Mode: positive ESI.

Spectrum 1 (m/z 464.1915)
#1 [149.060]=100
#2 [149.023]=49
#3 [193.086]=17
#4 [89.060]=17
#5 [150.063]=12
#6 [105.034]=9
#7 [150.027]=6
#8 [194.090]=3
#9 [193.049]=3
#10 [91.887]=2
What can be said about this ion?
Likely formula C23H26O9 ([M+NH4]+, ion C23H30NO9+). Likely class: Benzene and substituted derivatives. (p = 0.99). Elutes at 4.3 min.
Fragment ions: m/z 89.060 C4H9O2+ | m/z 105.034 C7H5O+ | m/z 149.023 C8H5O3+ | m/z 149.060 C9H9O2+ | m/z 193.086 C11H13O3+
Chance of each structure for C23H26O9 [M+NH4]+: O=C(OCCOCCOC(=O)c1ccccc1C(=O)OCCOCCO)c1ccccc1 (in silico), p=23% | none of these, p=77%

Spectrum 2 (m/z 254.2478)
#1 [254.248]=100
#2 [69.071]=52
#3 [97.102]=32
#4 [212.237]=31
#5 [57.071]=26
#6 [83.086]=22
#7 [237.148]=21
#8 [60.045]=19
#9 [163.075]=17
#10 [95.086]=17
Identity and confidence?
Ion formula C16H32NO+; adduct and structure open. (p = 1.00). Elutes at 4.3 min.
Fragment ions: m/z 57.071 C4H9+ | m/z 60.045 C2H6NO+ | m/z 69.071 C5H9+ | m/z 83.086 C6H11+ | m/z 95.086 C7H11+ | m/z 97.102 C7H13+ | m/z 254.248 C16H32NO+ precursor
Chance of each structure: N-[(Z)-tetradec-9-enyl]acetamide, CCCCC=CCCCCCCCCNC(C)=O as [M+H]+, p=12% | N-(3-hydroxytetradecan-2-yl)acetamide, CCCCCCCCCCCC(O)C(C)NC(C)=O as [M+H-H2O]+, p=7% | none of these, p=81%

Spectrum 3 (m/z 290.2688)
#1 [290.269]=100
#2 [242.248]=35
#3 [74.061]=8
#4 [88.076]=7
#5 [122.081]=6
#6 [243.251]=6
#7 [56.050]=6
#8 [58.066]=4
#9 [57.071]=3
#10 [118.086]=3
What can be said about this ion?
Likely formula C16H35NO3 ([M+H]+, ion C16H36NO3+). Likely class: Organonitrogen compounds. (p = 0.90). Elutes at 4.3 min.
Fragment ions: m/z 56.050 C3H6N+ | m/z 57.071 C4H9+ | m/z 58.066 C3H8N+ | m/z 74.061 C3H8NO+ | m/z 88.076 C4H10NO+ | m/z 118.086 C5H12NO2+ | m/z 122.081 C4H12NO3+ | m/z 242.248 C15H32NO+ | m/z 290.269 C16H36NO3+ precursor
Chance of each structure for C16H35NO3 [M+H]+: N,N-bis(2-hydroxyethyl)dodecan-1-amine oxide, CCCCCCCCCCCC[N+]([O-])(CCO)CCO, p=49% | none of these, p=51%

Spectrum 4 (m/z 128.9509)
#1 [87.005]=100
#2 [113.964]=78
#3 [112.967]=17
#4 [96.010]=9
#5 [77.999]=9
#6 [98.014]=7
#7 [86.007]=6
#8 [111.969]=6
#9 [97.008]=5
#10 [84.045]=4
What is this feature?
No annotation. Elutes at 4.4 min.

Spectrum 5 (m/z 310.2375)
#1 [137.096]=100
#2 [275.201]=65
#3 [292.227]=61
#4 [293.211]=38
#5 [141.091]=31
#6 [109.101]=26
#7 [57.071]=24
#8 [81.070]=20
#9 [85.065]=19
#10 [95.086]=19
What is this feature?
Ion formula C18H32NO3+; adduct and structure open. (p = 0.99). Elutes at 4.4 min.
Fragment ions: m/z 57.071 C4H9+ | m/z 81.070 C6H9+ | m/z 85.065 C5H9O+ | m/z 95.086 C7H11+ | m/z 109.101 C8H13+ | m/z 137.096 C9H13O+ | m/z 141.091 C8H13O2+ | m/z 275.201 C18H27O2+ | m/z 293.211 C18H29O3+

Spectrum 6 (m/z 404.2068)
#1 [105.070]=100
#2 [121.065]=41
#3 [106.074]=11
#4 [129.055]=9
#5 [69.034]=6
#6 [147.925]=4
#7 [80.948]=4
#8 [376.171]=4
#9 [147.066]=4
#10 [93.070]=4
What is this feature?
Likely formula C22H26O6 ([M+NH4]+, ion C22H30NO6+). (p = 0.95). Elutes at 4.4 min.
Fragment ions: m/z 69.034 C4H5O+ | m/z 105.070 C8H9+ | m/z 121.065 C8H9O+ | m/z 129.055 C6H9O3+
Chance of each structure for C22H26O6 [M+NH4]+: Cc1ccc(C2OC3COC(c4ccc(C)cc4)OC3C(C(O)CO)O2)cc1, p=47% | Cc1ccc(C2OCC(C(O)C(O)C3COC(c4ccc(C)cc4)O3)O2)cc1, p=9% | Cc1ccccc1C1OC2COC(c3ccccc3C)OC2C(C(O)CO)O1, p=4% | Cc1ccc(C2OCC(C3OC(c4ccc(C)cc4)OC3C(O)CO)O2)cc1, p=3% | none of these, p=37%

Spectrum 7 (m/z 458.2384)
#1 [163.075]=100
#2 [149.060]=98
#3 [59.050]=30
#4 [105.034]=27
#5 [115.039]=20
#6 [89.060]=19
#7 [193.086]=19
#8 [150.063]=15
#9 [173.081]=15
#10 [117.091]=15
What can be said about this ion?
Likely formula C22H32O9 ([M+NH4]+, ion C22H36NO9+). Likely class: Benzene and substituted derivatives. (p = 0.93). Elutes at 4.5 min.
Fragment ions: m/z 59.050 C3H7O+ | m/z 89.060 C4H9O2+ | m/z 105.034 C7H5O+ | m/z 115.039 C5H7O3+ | m/z 117.091 C6H13O2+ | m/z 149.060 C9H9O2+ | m/z 163.075 C10H11O2+ | m/z 173.081 C8H13O4+ | m/z 193.086 C11H13O3+

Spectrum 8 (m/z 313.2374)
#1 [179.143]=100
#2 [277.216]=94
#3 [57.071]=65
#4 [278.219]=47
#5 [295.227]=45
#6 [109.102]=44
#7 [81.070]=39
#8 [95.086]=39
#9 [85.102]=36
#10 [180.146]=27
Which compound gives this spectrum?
Ion formula C18H33O4+; adduct and structure open. (p = 1.00). Elutes at 4.5 min.
Fragment ions: m/z 57.071 C4H9+ | m/z 81.070 C6H9+ | m/z 85.102 C6H13+ | m/z 95.086 C7H11+ | m/z 109.102 C8H13+ | m/z 179.143 C12H19O+ | m/z 277.216 C18H29O2+ | m/z 295.227 C18H31O3+

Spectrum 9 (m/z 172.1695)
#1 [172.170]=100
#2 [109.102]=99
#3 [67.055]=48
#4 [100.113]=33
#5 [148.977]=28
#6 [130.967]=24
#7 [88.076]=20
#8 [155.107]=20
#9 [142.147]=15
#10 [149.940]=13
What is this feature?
Likely formula C10H21NO ([M+H]+, ion C10H22NO+). (p = 0.90). Elutes at 4.5 min.
Fragment ions: m/z 67.055 C5H7+ | m/z 88.076 C4H10NO+ | m/z 100.113 C6H14N+ | m/z 109.102 C8H13+ | m/z 172.170 C10H22NO+ precursor

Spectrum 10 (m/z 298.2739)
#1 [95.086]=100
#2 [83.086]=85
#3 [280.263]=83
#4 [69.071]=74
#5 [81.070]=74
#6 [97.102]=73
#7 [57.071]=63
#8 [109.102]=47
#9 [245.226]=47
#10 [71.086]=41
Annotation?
Ion formula C18H36NO2+; adduct and structure open. (p = 1.00). Elutes at 4.6 min.
Fragment ions: m/z 57.071 C4H9+ | m/z 69.071 C5H9+ | m/z 71.086 C5H11+ | m/z 81.070 C6H9+ | m/z 83.086 C6H11+ | m/z 95.086 C7H11+ | m/z 97.102 C7H13+ | m/z 109.102 C8H13+ | m/z 245.226 C18H29+ | m/z 280.263 C18H34NO+

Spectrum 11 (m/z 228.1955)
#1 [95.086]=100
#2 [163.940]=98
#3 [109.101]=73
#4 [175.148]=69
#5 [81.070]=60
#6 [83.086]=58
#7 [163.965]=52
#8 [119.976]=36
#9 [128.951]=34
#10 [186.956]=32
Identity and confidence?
Ion formula C13H26NO2+; adduct and structure open. (p = 0.96). Elutes at 4.7 min.
Fragment ions: m/z 81.070 C6H9+ | m/z 83.086 C6H11+ | m/z 95.086 C7H11+ | m/z 109.101 C8H13+ | m/z 175.148 C13H19+

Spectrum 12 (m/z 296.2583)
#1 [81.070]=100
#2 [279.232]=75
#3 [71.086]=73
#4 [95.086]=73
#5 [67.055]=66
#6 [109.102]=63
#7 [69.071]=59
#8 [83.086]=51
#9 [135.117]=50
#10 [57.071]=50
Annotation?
Ion formula C18H34NO2+; adduct and structure open. (p = 1.00). Elutes at 4.7 min.
Fragment ions: m/z 57.071 C4H9+ | m/z 67.055 C5H7+ | m/z 69.071 C5H9+ | m/z 71.086 C5H11+ | m/z 81.070 C6H9+ | m/z 83.086 C6H11+ | m/z 95.086 C7H11+ | m/z 109.102 C8H13+ | m/z 135.117 C10H15+ | m/z 279.232 C18H31O2+

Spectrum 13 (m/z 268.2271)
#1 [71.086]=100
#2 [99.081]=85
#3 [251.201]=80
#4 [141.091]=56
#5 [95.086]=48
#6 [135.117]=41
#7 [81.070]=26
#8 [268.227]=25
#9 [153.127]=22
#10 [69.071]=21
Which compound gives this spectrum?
Ion formula C16H30NO2+; adduct and structure open. (p = 0.96). Elutes at 4.7 min.
Fragment ions: m/z 69.071 C5H9+ | m/z 71.086 C5H11+ | m/z 81.070 C6H9+ | m/z 95.086 C7H11+ | m/z 99.081 C6H11O+ | m/z 135.117 C10H15+ | m/z 141.091 C8H13O2+ | m/z 153.127 C10H17O+ | m/z 251.201 C16H27O2+ | m/z 268.227 C16H30NO2+ precursor

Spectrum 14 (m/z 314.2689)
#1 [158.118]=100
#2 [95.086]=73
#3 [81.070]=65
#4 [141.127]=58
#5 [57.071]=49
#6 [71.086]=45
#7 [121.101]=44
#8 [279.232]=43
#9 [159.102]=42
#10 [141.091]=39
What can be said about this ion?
Ion formula C18H36NO3+; adduct and structure open. (p = 1.00). Elutes at 4.7 min.
Fragment ions: m/z 57.071 C4H9+ | m/z 71.086 C5H11+ | m/z 81.070 C6H9+ | m/z 95.086 C7H11+ | m/z 121.101 C9H13+ | m/z 141.091 C8H13O2+ | m/z 141.127 C9H17O+ | m/z 158.118 C8H16NO2+ | m/z 159.102 C8H15O3+ | m/z 279.232 C18H31O2+

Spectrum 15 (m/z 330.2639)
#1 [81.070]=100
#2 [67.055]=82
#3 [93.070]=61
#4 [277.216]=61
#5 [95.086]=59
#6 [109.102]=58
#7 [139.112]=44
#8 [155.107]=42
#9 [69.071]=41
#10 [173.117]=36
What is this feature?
Likely formula C18H32O4 ([M+NH4]+, ion C18H36NO4+). (p = 0.99). Elutes at 4.8 min.
Fragment ions: m/z 67.055 C5H7+ | m/z 69.071 C5H9+ | m/z 81.070 C6H9+ | m/z 93.070 C7H9+ | m/z 95.086 C7H11+ | m/z 109.102 C8H13+ | m/z 139.112 C9H15O+ | m/z 155.107 C9H15O2+ | m/z 173.117 C9H17O3+ | m/z 277.216 C18H29O2+

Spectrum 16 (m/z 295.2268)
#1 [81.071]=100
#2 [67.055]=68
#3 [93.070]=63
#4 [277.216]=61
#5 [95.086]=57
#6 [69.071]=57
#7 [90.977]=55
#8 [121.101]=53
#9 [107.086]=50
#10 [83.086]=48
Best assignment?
Ion formula C18H31O3+; adduct and structure open. (p = 1.00). Elutes at 4.9 min.
Fragment ions: m/z 67.055 C5H7+ | m/z 69.071 C5H9+ | m/z 81.071 C6H9+ | m/z 83.086 C6H11+ | m/z 93.070 C7H9+ | m/z 95.086 C7H11+ | m/z 107.086 C8H11+ | m/z 121.101 C9H13+ | m/z 277.216 C18H29O2+

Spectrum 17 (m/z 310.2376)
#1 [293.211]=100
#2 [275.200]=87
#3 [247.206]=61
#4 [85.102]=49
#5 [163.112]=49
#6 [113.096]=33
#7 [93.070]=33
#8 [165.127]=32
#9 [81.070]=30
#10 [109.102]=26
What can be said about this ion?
Ion formula C18H32NO3+; adduct and structure open. (p = 1.00). Elutes at 4.9 min.
Fragment ions: m/z 81.070 C6H9+ | m/z 85.102 C6H13+ | m/z 93.070 C7H9+ | m/z 109.102 C8H13+ | m/z 113.096 C7H13O+ | m/z 163.112 C11H15O+ | m/z 165.127 C11H17O+ | m/z 247.206 C17H27O+ | m/z 275.200 C18H27O2+ | m/z 293.211 C18H29O3+

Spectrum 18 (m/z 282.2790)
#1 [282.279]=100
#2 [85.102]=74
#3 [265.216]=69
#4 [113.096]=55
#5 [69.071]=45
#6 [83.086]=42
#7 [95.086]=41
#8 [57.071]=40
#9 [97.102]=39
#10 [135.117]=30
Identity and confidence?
Ion formula C18H36NO+; adduct and structure open. (p = 1.00). Elutes at 5.0 min.
Fragment ions: m/z 57.071 C4H9+ | m/z 69.071 C5H9+ | m/z 83.086 C6H11+ | m/z 85.102 C6H13+ | m/z 95.086 C7H11+ | m/z 97.102 C7H13+ | m/z 113.096 C7H13O+ | m/z 135.117 C10H15+ | m/z 282.279 C18H36NO+ precursor

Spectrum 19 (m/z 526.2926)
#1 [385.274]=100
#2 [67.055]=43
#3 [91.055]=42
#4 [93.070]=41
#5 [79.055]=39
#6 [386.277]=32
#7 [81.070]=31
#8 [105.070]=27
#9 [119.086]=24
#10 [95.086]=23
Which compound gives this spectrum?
lysophosphatidylethanolamine; LPE 22:6; C27H44NO7P; [M+H]+. Elutes at 5.0 min.
Fragment ions: m/z 67.055 C5H7+ | m/z 79.055 C6H7+ | m/z 81.070 C6H9+ | m/z 91.055 C7H7+ | m/z 93.070 C7H9+ | m/z 95.086 C7H11+ | m/z 105.070 C8H9+ | m/z 119.086 C9H11+

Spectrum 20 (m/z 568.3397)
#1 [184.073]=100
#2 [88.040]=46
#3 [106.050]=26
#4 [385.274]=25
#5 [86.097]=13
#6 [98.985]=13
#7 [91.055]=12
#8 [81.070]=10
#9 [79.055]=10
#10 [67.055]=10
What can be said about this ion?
Lipid: LPC 22:6 (C30H50NO7P, [M+H]+). Elutes at 5.1 min.
Fragment ions: m/z 67.055 C5H7+ | m/z 79.055 C6H7+ | m/z 81.070 C6H9+ | m/z 86.097 C5H12N+ | m/z 88.040 C3H6NO2+ | m/z 91.055 C7H7+ | m/z 98.985 H4O4P+ | m/z 106.050 C3H8NO3+ | m/z 184.073 C5H15NO4P+

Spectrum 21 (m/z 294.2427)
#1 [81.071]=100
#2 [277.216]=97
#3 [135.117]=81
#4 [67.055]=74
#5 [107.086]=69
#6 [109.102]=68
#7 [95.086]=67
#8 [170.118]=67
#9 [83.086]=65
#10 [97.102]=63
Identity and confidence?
Ion formula C18H32NO2+; adduct and structure open. (p = 0.93). Elutes at 5.1 min.
Fragment ions: m/z 67.055 C5H7+ | m/z 81.071 C6H9+ | m/z 83.086 C6H11+ | m/z 95.086 C7H11+ | m/z 97.102 C7H13+ | m/z 107.086 C8H11+ | m/z 109.102 C8H13+ | m/z 135.117 C10H15+ | m/z 170.118 C9H16NO2+ | m/z 277.216 C18H29O2+

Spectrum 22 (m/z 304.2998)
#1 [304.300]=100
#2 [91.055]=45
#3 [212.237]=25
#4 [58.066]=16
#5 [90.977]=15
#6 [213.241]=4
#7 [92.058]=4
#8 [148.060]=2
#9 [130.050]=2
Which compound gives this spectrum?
Benzododecinium, CCCCCCCCCCCC[N+](C)(C)Cc1ccccc1 or a close isomer (C21H38N, [M]+). (p = 0.94). Elutes at 5.1 min.
Fragment ions: m/z 58.066 C3H8N+ | m/z 91.055 C7H7+ | m/z 212.237 C14H30N+ | m/z 304.300 C21H38N+ precursor
Chance of each structure for C21H38N [M]+: Benzododecinium, CCCCCCCCCCCC[N+](C)(C)Cc1ccccc1, p=94% | none of these, p=6%

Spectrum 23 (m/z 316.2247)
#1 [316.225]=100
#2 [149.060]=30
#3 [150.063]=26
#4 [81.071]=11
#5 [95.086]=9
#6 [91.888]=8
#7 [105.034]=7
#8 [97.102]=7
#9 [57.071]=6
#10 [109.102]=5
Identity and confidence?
Ion formula C18H31NNaO2+; adduct and structure open. This ion alone may not settle the call. (p = 0.91). Elutes at 5.2 min.
Fragment ions: m/z 57.071 C4H9+ | m/z 81.071 C6H9+ | m/z 95.086 C7H11+ | m/z 97.102 C7H13+ | m/z 105.034 C7H5O+ | m/z 109.102 C8H13+ | m/z 149.060 C9H9O2+ | m/z 316.225 C18H31NNaO2+ precursor

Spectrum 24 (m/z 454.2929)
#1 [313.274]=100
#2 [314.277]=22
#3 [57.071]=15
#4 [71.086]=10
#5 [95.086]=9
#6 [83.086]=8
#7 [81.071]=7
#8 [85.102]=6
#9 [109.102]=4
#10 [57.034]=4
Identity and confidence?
Level 3: LPE 16:0 | C21H44NO7P | [M+H]+. Elutes at 5.2 min.
Fragment ions: m/z 57.071 C4H9+ | m/z 71.086 C5H11+ | m/z 81.071 C6H9+ | m/z 83.086 C6H11+ | m/z 85.102 C6H13+ | m/z 95.086 C7H11+ | m/z 109.102 C8H13+

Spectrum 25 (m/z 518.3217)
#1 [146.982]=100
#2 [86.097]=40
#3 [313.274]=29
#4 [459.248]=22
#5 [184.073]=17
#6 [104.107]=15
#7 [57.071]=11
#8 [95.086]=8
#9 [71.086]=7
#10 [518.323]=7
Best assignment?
[M+Na]+ of C24H50NO7P. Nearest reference: LPC 16:0; the fit is partial. (lysophosphatidylcholine). Elutes at 5.2 min.
Fragment ions: m/z 57.071 C4H9+ | m/z 71.086 C5H11+ | m/z 86.097 C5H12N+ | m/z 95.086 C7H11+ | m/z 104.107 C5H14NO+ | m/z 146.982 C2H5NaO4P+ | m/z 313.274 C19H37O3+ | m/z 518.323 C24H50NNaO7P+ precursor

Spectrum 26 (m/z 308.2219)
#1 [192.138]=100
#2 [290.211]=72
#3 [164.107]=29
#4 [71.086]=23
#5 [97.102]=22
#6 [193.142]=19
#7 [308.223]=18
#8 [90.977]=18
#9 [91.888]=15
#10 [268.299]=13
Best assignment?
Likely formula C18H29NO3 ([M+H]+, ion C18H30NO3+). (p = 0.90). Elutes at 5.2 min.
Fragment ions: m/z 71.086 C5H11+ | m/z 97.102 C7H13+ | m/z 164.107 C10H14NO+ | m/z 192.138 C12H18NO+ | m/z 290.211 C18H28NO2+ | m/z 308.223 C18H30NO3+ precursor

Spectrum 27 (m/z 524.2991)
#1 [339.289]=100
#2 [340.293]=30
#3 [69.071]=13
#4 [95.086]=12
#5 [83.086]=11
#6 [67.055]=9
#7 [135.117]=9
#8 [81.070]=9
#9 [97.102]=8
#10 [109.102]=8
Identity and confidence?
Ion formula C24H47NO9P+; adduct and structure open. Likely class: Glycerophospholipids. (p = 1.00). Elutes at 5.3 min.
Fragment ions: m/z 67.055 C5H7+ | m/z 69.071 C5H9+ | m/z 81.070 C6H9+ | m/z 83.086 C6H11+ | m/z 95.086 C7H11+ | m/z 97.102 C7H13+ | m/z 109.102 C8H13+ | m/z 135.117 C10H15+ | m/z 339.289 C21H39O3+

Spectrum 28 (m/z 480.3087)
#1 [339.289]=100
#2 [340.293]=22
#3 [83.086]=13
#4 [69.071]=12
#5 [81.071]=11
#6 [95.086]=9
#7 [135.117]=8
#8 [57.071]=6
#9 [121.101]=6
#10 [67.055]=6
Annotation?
[M+H]+ of LPE 18:1, C23H46NO7P (rule-based lipid annotation). Elutes at 5.3 min.
Fragment ions: m/z 57.071 C4H9+ | m/z 67.055 C5H7+ | m/z 69.071 C5H9+ | m/z 81.071 C6H9+ | m/z 83.086 C6H11+ | m/z 95.086 C7H11+ | m/z 121.101 C9H13+ | m/z 135.117 C10H15+

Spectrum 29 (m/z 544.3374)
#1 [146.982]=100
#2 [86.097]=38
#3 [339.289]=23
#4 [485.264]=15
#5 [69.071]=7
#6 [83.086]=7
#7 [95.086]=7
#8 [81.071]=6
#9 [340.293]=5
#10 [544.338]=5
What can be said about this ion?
[M+Na]+ of LPC 18:1, C26H52NO7P. (p = 0.91). Elutes at 5.3 min.
Fragment ions: m/z 69.071 C5H9+ | m/z 81.071 C6H9+ | m/z 83.086 C6H11+ | m/z 86.097 C5H12N+ | m/z 95.086 C7H11+ | m/z 146.982 C2H5NaO4P+ | m/z 339.289 C21H39O3+ | m/z 485.264 C23H43NaO7P+ | m/z 544.338 C26H52NNaO7P+ precursor

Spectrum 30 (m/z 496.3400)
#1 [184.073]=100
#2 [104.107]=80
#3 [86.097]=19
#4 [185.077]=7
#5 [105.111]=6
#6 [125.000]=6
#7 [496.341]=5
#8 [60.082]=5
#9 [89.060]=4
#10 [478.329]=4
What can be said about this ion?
[M+H]+ of LPC 16:0, C24H50NO7P (rule-based lipid annotation). Elutes at 5.4 min.
Fragment ions: m/z 60.082 C3H10N+ | m/z 86.097 C5H12N+ | m/z 104.107 C5H14NO+ | m/z 125.000 C2H6O4P+ | m/z 184.073 C5H15NO4P+ | m/z 478.329 C24H49NO6P+ | m/z 496.341 C24H51NO7P+ precursor

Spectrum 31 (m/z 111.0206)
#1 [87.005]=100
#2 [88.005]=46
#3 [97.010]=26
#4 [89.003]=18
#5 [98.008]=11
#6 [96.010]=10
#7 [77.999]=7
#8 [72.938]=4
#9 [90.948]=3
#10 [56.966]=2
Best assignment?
No confident match or formula. Elutes at 5.4 min.

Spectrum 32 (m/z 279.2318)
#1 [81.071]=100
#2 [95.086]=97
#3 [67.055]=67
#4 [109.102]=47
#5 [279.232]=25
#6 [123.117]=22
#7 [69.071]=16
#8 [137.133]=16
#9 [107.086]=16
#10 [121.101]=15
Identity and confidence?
Ion formula C18H31O2+; adduct and structure open. Likely class: Fatty Acyls. (p = 1.00). Elutes at 5.4 min.
Fragment ions: m/z 67.055 C5H7+ | m/z 69.071 C5H9+ | m/z 81.071 C6H9+ | m/z 95.086 C7H11+ | m/z 107.086 C8H11+ | m/z 109.102 C8H13+ | m/z 121.101 C9H13+ | m/z 123.117 C9H15+ | m/z 137.133 C10H17+ | m/z 279.232 C18H31O2+ precursor

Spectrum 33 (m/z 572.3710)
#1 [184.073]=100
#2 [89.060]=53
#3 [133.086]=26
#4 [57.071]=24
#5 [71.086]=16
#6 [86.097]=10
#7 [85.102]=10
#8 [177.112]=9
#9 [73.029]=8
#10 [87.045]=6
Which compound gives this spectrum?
Lipid: LPC 22:4 (C30H54NO7P, [M+H]+). Elutes at 5.4 min.
Fragment ions: m/z 57.071 C4H9+ | m/z 71.086 C5H11+ | m/z 73.029 C3H5O2+ | m/z 85.102 C6H13+ | m/z 86.097 C5H12N+ | m/z 87.045 C4H7O2+ | m/z 184.073 C5H15NO4P+

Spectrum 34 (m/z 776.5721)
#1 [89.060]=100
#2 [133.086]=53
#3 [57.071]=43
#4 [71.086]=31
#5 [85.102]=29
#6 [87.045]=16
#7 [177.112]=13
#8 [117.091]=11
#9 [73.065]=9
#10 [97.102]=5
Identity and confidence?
Likely formula C38H78O14 ([M+NH4]+, ion C38H82NO14+). Likely class: Organooxygen compounds. (p = 0.93). Elutes at 5.6 min.
Fragment ions: m/z 57.071 C4H9+ | m/z 71.086 C5H11+ | m/z 73.065 C4H9O+ | m/z 85.102 C6H13+ | m/z 87.045 C4H7O2+ | m/z 89.060 C4H9O2+ | m/z 97.102 C7H13+ | m/z 117.091 C6H13O2+ | m/z 133.086 C6H13O3+ | m/z 177.112 C8H17O4+
Chance of each structure for C38H78O14 [M+NH4]+: CCCCCCCCCCCCOCCOCCOCCOCCOCCOCCOCCOCCOCCOCCOCCOCCOCCO, p=47% | none of these, p=53%

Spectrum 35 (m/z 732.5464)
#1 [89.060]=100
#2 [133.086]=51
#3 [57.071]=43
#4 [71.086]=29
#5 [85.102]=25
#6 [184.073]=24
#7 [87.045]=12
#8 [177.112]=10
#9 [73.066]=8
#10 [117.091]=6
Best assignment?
Likely formula C36H74O13 ([M+NH4]+, ion C36H78NO13+). Likely class: Organooxygen compounds. (p = 0.93). Elutes at 5.6 min.
Fragment ions: m/z 57.071 C4H9+ | m/z 71.086 C5H11+ | m/z 73.066 C4H9O+ | m/z 85.102 C6H13+ | m/z 87.045 C4H7O2+ | m/z 89.060 C4H9O2+ | m/z 117.091 C6H13O2+ | m/z 133.086 C6H13O3+ | m/z 177.112 C8H17O4+ | m/z 184.073 C9H12O4+•
Chance of each structure for C36H74O13 [M+NH4]+: CCCCCCCCCCCCOCCOCCOCCOCCOCCOCCOCCOCCOCCOCCOCCOCCO, p=46% | none of these, p=54%

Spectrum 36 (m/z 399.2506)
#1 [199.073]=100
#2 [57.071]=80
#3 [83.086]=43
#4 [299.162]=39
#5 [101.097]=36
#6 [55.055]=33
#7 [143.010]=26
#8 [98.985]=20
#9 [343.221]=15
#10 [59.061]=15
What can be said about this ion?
[M+H]+ of C18H39O7P: Tri(butoxyethyl)phosphate, CCCCOCCOP(=O)(OCCOCCCC)OCCOCCCC. Likely class: Organic phosphoric acids and derivatives. (p = 0.95). Elutes at 5.6 min.
Fragment ions: m/z 55.055 C4H7+ | m/z 57.071 C4H9+ from *CCCC | m/z 83.086 C6H11+ | m/z 98.985 H4O4P+ | m/z 101.097 C6H13O+ from *CCOCCCC | m/z 143.010 C2H8O5P+ | m/z 199.073 C6H16O5P+ | m/z 299.162 C12H28O6P+ from *OP(=O)(OCCOCCCC)OCCOCCCC
Chance of each structure for C18H39O7P [M+H]+: Tri(butoxyethyl)phosphate, CCCCOCCOP(=O)(OCCOCCCC)OCCOCCCC, p=95% | none of these, p=5%

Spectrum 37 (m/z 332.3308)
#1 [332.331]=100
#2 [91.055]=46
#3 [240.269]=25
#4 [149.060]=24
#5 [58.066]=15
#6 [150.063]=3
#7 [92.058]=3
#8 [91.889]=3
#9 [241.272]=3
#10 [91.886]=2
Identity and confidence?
Ion formula C23H42N+; adduct and structure open. Likely class: Benzene and substituted derivatives. (p = 1.00). Elutes at 5.6 min.
Fragment ions: m/z 58.066 C3H8N+ | m/z 91.055 C7H7+ | m/z 240.269 C16H34N+ | m/z 332.331 C23H42N+ precursor

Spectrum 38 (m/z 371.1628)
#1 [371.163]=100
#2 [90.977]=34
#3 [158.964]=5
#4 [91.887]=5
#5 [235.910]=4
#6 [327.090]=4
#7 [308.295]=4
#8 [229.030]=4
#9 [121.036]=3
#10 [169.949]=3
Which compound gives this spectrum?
Unknown. Elutes at 5.7 min.

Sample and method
Organism or sample type: Homo sapiens
Acquired on: Q Exactive
Study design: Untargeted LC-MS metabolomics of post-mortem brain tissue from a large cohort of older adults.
Sample metadata: material: brain tissue
Project: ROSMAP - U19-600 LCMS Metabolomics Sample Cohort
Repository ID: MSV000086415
